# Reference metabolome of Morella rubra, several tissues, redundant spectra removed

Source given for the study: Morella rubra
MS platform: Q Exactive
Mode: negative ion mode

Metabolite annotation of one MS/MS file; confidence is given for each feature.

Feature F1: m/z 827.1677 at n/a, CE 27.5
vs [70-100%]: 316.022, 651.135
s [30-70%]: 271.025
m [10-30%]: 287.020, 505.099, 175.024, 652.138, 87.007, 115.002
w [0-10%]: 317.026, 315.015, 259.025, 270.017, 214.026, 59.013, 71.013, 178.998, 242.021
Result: Likely formula C38H36O21 ([M-H]-, ion C38H35O21-). Class: Flavonoids. Confidence 0.95.
Peaks: 651.135 = C32H27O15-; 505.099 = C23H21O13-; 316.022 = C15H8O8-•; 259.025 = C13H7O6-; 175.024 = C6H7O6-

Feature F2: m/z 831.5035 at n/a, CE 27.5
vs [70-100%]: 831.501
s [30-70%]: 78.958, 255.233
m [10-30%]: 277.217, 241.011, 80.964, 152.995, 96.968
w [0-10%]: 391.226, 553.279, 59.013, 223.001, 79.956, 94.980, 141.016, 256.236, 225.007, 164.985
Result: phosphatidylinositol; PI 16:0_18:3; C43H77O13P; [M-H]-.
Peaks: 831.501 = C43H76O13P- precursor; 553.279 = C25H46O11P-; 391.226 = C19H36O6P-; 277.217 = C18H29O2-; 255.233 = C16H31O2-; 241.011 = C6H10O8P-; 223.001 = C6H8O7P-; 152.995 = C3H6O5P-

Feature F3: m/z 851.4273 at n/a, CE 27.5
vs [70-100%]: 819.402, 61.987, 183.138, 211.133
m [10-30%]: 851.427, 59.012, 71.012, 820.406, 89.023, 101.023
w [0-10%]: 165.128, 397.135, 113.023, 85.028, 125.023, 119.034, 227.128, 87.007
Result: Ion formula C40H67O19-; adduct and structure open. Confidence 0.95.
Peaks: 851.427 = C40H67O19- precursor; 819.402 = C39H63O18- loss of CH4O; 397.135 = C15H25O12-; 227.128 = C12H19O4-; 211.133 = C12H19O3-; 183.138 = C11H19O2-; 165.128 = C11H17O-

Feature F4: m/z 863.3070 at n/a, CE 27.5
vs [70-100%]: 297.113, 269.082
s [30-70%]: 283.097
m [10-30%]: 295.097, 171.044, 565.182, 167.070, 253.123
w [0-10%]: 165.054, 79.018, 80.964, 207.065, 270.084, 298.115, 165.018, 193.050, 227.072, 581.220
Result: Unknown.

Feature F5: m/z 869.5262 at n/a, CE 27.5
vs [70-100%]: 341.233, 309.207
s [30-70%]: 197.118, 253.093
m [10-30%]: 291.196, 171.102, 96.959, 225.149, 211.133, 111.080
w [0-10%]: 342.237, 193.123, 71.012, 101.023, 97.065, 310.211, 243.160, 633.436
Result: Unassigned.

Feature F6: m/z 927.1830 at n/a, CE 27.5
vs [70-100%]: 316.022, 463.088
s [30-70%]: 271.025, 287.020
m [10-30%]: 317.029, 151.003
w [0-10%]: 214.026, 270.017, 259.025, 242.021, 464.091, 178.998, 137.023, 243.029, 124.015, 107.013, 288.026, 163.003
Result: Ion formula C42H39O24-; adduct and structure open. Confidence 1.00.
Peaks: 463.088 = C21H19O12-; 316.022 = C15H8O8-•; 259.025 = C13H7O6-

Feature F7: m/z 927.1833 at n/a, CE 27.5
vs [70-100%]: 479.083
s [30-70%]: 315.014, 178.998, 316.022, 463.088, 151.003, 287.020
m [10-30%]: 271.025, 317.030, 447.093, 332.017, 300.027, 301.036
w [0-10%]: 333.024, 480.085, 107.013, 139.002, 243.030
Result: Ion formula C42H39O24-; adduct and structure open. Confidence 0.97.
Peaks: 479.083 = C21H19O13-; 463.088 = C21H19O12-; 447.093 = C21H19O11-; 332.017 = C15H8O9-•; 317.030 = C15H9O8-; 316.022 = C15H8O8-•; 301.036 = C15H9O7-; 300.027 = C15H8O7-•; 243.030 = C13H7O5-
